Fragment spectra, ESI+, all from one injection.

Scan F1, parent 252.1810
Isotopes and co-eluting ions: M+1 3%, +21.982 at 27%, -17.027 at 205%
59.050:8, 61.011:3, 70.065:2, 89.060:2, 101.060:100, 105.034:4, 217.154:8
The ion is C11H26NO5+. Eluted at 1.0 min. Energy setting: 30.
Fragment ions: 59.050 = C3H7O+ | 101.060 = C5H9O2+ | 105.034 = C7H5O+

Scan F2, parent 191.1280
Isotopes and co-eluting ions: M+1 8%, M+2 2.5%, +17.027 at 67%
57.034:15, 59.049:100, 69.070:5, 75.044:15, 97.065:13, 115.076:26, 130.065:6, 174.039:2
Ion C9H19O4+, likely [M+H]+ of C9H18O4; structure open. Eluted at 1.1 min. Energy setting: 30.
Fragment ions: 57.034 = C3H5O+ | 59.049 = C3H7O+ | 69.070 = C5H9+ | 75.044 = C3H7O2+ | 97.065 = C6H9O+ | 115.076 = C6H11O2+

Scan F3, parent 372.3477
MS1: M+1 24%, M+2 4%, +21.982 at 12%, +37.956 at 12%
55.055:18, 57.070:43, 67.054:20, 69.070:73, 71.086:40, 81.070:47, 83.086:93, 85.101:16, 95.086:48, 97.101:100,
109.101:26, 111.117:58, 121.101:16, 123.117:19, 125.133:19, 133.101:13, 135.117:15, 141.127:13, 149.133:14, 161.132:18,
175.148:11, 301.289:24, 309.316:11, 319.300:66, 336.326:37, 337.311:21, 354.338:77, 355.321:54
The ion is C22H46NO3+. Eluted at 1.1 min. Energy setting: 30.
Fragment ions: 55.055 = C4H7+ | 57.070 = C4H9+ | 67.054 = C5H7+ | 69.070 = C5H9+ | 71.086 = C5H11+ | 81.070 = C6H9+ | 83.086 = C6H11+ | 85.101 = C6H13+ | 95.086 = C7H11+ | 97.101 = C7H13+ | 109.101 = C8H13+ | 111.117 = C8H15+ | 121.101 = C9H13+ | 123.117 = C9H15+ | 125.133 = C9H17+ | 133.101 = C10H13+ | 135.117 = C10H15+ | 141.127 = C9H17O+ | 149.133 = C11H17+ | 161.132 = C12H17+ | 175.148 = C13H19+ | 301.289 = C22H37+ | 309.316 = C21H41O+ | 319.300 = C22H39O+ | 336.326 = C22H42NO+ | 337.311 = C22H41O2+ | 354.338 = C22H44NO2+ | 355.321 = C22H43O3+

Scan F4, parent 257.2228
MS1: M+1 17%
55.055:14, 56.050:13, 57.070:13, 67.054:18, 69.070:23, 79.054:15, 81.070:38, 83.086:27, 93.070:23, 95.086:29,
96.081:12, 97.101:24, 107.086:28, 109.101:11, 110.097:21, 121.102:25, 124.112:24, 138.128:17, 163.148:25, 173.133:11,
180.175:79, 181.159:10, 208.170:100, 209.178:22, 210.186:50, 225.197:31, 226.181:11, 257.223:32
The ion is C14H29N2O2+. This ion alone may not settle the call. Eluted at 1.0 min. Energy setting: 30.
Fragment ions: 55.055 = C4H7+ | 56.050 = C3H6N+ | 57.070 = C4H9+ | 67.054 = C5H7+ | 69.070 = C5H9+ | 79.054 = C6H7+ | 81.070 = C6H9+ | 83.086 = C6H11+ | 93.070 = C7H9+ | 95.086 = C7H11+ | 96.081 = C6H10N+ | 97.101 = C7H13+ | 107.086 = C8H11+ | 109.101 = C8H13+ | 110.097 = C7H12N+ | 121.102 = C9H13+ | 124.112 = C8H14N+ | 138.128 = C9H16N+ | 163.148 = C12H19+ | 180.175 = C12H22N+ | 181.159 = C12H21O+ | 208.170 = C13H22NO+ | 210.186 = C13H24NO+ | 225.197 = C13H25N2O+ | 226.181 = C13H24NO2+ | 257.223 = C14H29N2O2+ (precursor)

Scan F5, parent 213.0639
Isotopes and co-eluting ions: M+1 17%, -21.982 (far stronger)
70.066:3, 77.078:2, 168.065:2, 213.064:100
The ion is C10H10N2NaO2+. This ion alone may not settle the call. Eluted at 1.4 min. Energy setting: 30.
Fragment ions: 70.066 = C4H8N+ | 168.065 = C9H9N2Na+• | 213.064 = C10H10N2NaO2+ (precursor)

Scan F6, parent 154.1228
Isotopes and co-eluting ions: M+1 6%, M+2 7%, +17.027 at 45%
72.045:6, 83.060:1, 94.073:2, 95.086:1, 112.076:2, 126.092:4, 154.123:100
The ion is C9H16NO+. Eluted at 1.2 min. Energy setting: 30.
Fragment ions: 72.045 = C3H6NO+ | 95.086 = C7H11+ | 112.076 = C6H10NO+ | 126.092 = C7H12NO+ | 154.123 = C9H16NO+ (precursor)

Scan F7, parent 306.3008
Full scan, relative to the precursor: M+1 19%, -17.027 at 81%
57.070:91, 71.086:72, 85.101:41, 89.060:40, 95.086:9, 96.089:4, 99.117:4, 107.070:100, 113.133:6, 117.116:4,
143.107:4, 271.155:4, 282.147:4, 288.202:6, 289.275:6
Ion C17H40NO3+, likely [M+NH4]+ of C17H36O3; structure open. Likely class: Organooxygen compounds. Eluted at 0.9 min. Energy setting: 30.
Fragment ions: 57.070 = C4H9+ | 71.086 = C5H11+ | 85.101 = C6H13+ | 95.086 = C7H11+ | 99.117 = C7H15+ | 107.070 = C4H11O3+ | 113.133 = C8H17+ | 143.107 = C8H15O2+ | 289.275 = C17H37O3+
Candidates for C17H36O3 [M+NH4]+, with the chance of each: 2-(2-tridecoxyethoxy)ethanol, CCCCCCCCCCCCCOCCOCCO 0.16 | something else 0.84

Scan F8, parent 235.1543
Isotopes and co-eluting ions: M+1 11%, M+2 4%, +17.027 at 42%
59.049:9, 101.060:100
The ion is C11H23O5+. Eluted at 1.0 min. Energy setting: 30.
Fragment ions: 59.049 = C3H7O+ | 101.060 = C5H9O2+

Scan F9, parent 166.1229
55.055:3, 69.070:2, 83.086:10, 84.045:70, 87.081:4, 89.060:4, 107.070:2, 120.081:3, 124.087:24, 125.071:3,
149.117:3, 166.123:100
The ion is C10H16NO+. Eluted at 1.1 min. Energy setting: 30.
Fragment ions: 83.086 = C6H11+ | 84.045 = C4H6NO+ | 87.081 = C5H11O+ | 120.081 = C8H10N+ | 166.123 = C10H16NO+ (precursor)

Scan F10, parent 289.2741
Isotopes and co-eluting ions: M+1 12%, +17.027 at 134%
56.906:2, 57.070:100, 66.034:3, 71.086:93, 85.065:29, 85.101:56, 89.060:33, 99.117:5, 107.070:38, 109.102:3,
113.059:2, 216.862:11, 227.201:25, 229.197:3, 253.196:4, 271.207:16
Ion C17H37O3+, likely [M+H]+ of C17H36O3; structure open. Likely class: Organooxygen compounds. Eluted at 0.9 min. Energy setting: 30.
Fragment ions: 57.070 = C4H9+ | 71.086 = C5H11+ | 85.065 = C5H9O+ | 85.101 = C6H13+ | 99.117 = C7H15+ | 107.070 = C4H11O3+ | 227.201 = C14H27O2+
Candidates for C17H36O3 [M+H]+, with the chance of each: 2-(2-tridecoxyethoxy)ethanol, CCCCCCCCCCCCCOCCOCCO 0.19 | 2-[2-(11-methyldodecoxy)ethoxy]ethanol, CC(C)CCCCCCCCCCOCCOCCO 0.03 | something else 0.78

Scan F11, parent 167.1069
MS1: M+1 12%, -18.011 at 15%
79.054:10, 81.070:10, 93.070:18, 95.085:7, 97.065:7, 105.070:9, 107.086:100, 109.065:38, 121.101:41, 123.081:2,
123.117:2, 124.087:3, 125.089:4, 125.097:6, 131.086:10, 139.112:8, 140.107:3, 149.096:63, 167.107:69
The ion is C10H15O2+. Possibly formed in the source. Eluted at 1.0 min. Energy setting: 30.
Fragment ions: 79.054 = C6H7+ | 81.070 = C6H9+ | 93.070 = C7H9+ | 95.085 = C7H11+ | 97.065 = C6H9O+ | 105.070 = C8H9+ | 107.086 = C8H11+ | 109.065 = C7H9O+ | 121.101 = C9H13+ | 125.097 = C8H13O+ | 131.086 = C10H11+ | 139.112 = C9H15O+ | 149.096 = C10H13O+ | 167.107 = C10H15O2+ (precursor)

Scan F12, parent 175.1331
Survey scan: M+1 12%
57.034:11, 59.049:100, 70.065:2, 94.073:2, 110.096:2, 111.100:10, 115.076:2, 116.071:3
Ion C9H19O3+, likely [M+H]+ of C9H18O3; structure open. Eluted at 1.2 min. Energy setting: 30.
Fragment ions: 57.034 = C3H5O+ | 59.049 = C3H7O+
Candidates, with the chance of each: 2,4,6-Triethyl-1,3,5-trioxane, CCC1OC(CC)OC(CC)O1 as [M+H]+ 0.30 | 2,5,8-trimethyl-1,4,7-trioxonane, CC1COC(C)COC(C)CO1 as [M+H]+ 0.05 | 2-[2-(2-hydroxypropoxy)propoxy]propan-1-ol, CC(O)COC(C)COC(C)CO as [M+H-H2O]+ 0.04 | 2,5,9-trimethyl-1,4,7-trioxonane, CC1COCC(C)OC(C)CO1 as [M+H]+ 0.03 | 2-(2-prop-1-enoxypropoxy)propan-1-ol, CC=COC(C)COC(C)CO as [M+H]+ 0.03 | something else 0.55

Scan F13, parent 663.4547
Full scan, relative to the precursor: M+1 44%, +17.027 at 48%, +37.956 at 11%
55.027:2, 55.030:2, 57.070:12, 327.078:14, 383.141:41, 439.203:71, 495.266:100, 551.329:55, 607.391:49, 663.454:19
The ion is C42H64O4P+. Likely class: Organic phosphoric acids and derivatives. Eluted at 0.9 min. Energy setting: 30.
Fragment ions: 57.070 = C4H9+ | 327.078 = C18H16O4P+ | 383.141 = C22H24O4P+ | 439.203 = C26H32O4P+ | 495.266 = C30H40O4P+ | 551.329 = C34H48O4P+ | 607.391 = C38H56O4P+ | 663.454 = C42H64O4P+ (precursor)

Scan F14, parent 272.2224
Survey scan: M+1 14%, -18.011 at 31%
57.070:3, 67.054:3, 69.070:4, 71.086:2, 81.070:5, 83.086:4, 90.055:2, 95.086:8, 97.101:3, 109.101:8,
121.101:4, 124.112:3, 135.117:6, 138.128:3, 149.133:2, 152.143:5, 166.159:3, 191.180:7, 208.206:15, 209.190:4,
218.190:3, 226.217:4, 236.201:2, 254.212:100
Ion C15H30NO3+, likely [M+H]+ of C15H29NO3; structure open. Eluted at 1.2 min. Energy setting: 30.
Fragment ions: 69.070 = C5H9+ | 81.070 = C6H9+ | 95.086 = C7H11+ | 109.101 = C8H13+ | 135.117 = C10H15+ | 152.143 = C10H18N+ | 191.180 = C14H23+ | 208.206 = C14H26N+ | 209.190 = C14H25O+ | 226.217 = C14H28NO+ | 254.212 = C15H28NO2+
Candidates for C15H29NO3 [M+H]+, with the chance of each: 15-amino-15-oxopentadecanoic acid, NC(=O)CCCCCCCCCCCCCC(=O)O (in silico) 0.16 | something else 0.84

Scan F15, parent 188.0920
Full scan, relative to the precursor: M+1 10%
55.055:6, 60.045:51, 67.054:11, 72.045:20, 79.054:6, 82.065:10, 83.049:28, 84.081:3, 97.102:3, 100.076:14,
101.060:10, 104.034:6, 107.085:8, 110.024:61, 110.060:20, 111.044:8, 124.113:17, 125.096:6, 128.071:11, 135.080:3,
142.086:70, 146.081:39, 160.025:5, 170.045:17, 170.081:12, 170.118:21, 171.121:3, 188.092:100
The ion is C8H14NO4+. Eluted at 1.4 min. Energy setting: 30.
Fragment ions: 55.055 = C4H7+ | 60.045 = C2H6NO+ | 67.054 = C5H7+ | 72.045 = C3H6NO+ | 79.054 = C6H7+ | 82.065 = C5H8N+ | 83.049 = C5H7O+ | 84.081 = C5H10N+ | 100.076 = C5H10NO+ | 101.060 = C5H9O2+ | 104.034 = C3H6NO3+ | 110.024 = C5H4NO2+ | 110.060 = C6H8NO+ | 111.044 = C6H7O2+ | 128.071 = C6H10NO2+ | 142.086 = C7H12NO2+ | 146.081 = C6H12NO3+ | 170.081 = C8H12NO3+ | 188.092 = C8H14NO4+ (precursor)

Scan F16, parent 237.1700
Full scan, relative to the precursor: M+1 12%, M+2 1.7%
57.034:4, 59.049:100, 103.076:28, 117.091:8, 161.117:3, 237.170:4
Ion C11H25O5+, likely [M+H]+ of C11H24O5; structure open. Likely class: Organooxygen compounds. Eluted at 1.2 min. Energy setting: 30.
Fragment ions: 59.049 = C3H7O+ | 103.076 = C5H11O2+ | 117.091 = C6H13O2+ | 237.170 = C11H25O5+ (precursor)

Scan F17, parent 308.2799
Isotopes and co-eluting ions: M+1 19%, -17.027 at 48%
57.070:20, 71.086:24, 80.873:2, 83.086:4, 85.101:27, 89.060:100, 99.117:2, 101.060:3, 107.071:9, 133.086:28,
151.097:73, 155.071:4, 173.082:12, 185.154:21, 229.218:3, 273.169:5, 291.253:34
Ion C16H38NO4+, likely [M+NH4]+ of C16H34O4; structure open. Likely class: Organooxygen compounds. Eluted at 1.0 min. Energy setting: 30.
Fragment ions: 57.070 = C4H9+ | 71.086 = C5H11+ | 85.101 = C6H13+ | 107.071 = C4H11O3+ | 151.097 = C6H15O4+ | 291.253 = C16H35O4+
Candidates for C16H34O4 [M+NH4]+, with the chance of each: 2-[2-(2-decoxyethoxy)ethoxy]ethanol, CCCCCCCCCCOCCOCCOCCO 0.49 | 2-[2-[2-(8-methylnonoxy)ethoxy]ethoxy]ethanol, CC(C)CCCCCCCOCCOCCOCCO 0.14 | 2-[2-[2-(3-methylnonoxy)ethoxy]ethoxy]ethanol, CCCCCCC(C)CCOCCOCCOCCO 0.06 | 2-[2-[2-(7-methylnonoxy)ethoxy]ethoxy]ethanol, CCC(C)CCCCCCOCCOCCOCCO 0.04 | something else 0.27

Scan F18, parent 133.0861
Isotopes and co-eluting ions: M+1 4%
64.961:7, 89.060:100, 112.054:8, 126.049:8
The ion is C6H13O3+. Possibly formed in the source. Eluted at 1.4 min. Energy setting: 30.
Fragment ions: 89.060 = C4H9O2+

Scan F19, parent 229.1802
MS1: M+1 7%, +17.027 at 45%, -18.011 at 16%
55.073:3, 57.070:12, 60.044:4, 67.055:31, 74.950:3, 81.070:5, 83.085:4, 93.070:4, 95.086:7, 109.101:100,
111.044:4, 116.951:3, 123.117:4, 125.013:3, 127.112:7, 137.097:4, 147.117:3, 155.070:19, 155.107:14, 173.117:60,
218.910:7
Ion C13H25O3+, likely [M+H]+ of C13H24O3; structure open. Eluted at 0.9 min. Energy setting: 30.
Fragment ions: 57.070 = C4H9+ | 67.055 = C5H7+ | 81.070 = C6H9+ | 83.085 = C6H11+ | 95.086 = C7H11+ | 109.101 = C8H13+ | 127.112 = C8H15O+ | 155.107 = C9H15O2+ | 173.117 = C9H17O3+

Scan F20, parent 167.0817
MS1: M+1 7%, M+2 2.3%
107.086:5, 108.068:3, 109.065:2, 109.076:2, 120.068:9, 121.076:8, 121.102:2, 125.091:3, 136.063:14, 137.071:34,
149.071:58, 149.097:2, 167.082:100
Ion C8H11N2O2+, likely [M+H]+ of C8H10N2O2; structure open. Eluted at 1.3 min. Energy setting: 30.
Fragment ions: 120.068 = C7H8N2+• | 121.076 = C7H9N2+ | 136.063 = C7H8N2O+• | 137.071 = C7H9N2O+ | 149.071 = C8H9N2O+ | 167.082 = C8H11N2O2+ (precursor)

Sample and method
Source: Arabidopsis thaliana
MS platform: Thermo Q Exactive HF hybrid Orbitrap
Method: HILIC amide, positive mode
Material: plant tissue
Title: Arabidopsis Nit1 knockout metabolomics
Repository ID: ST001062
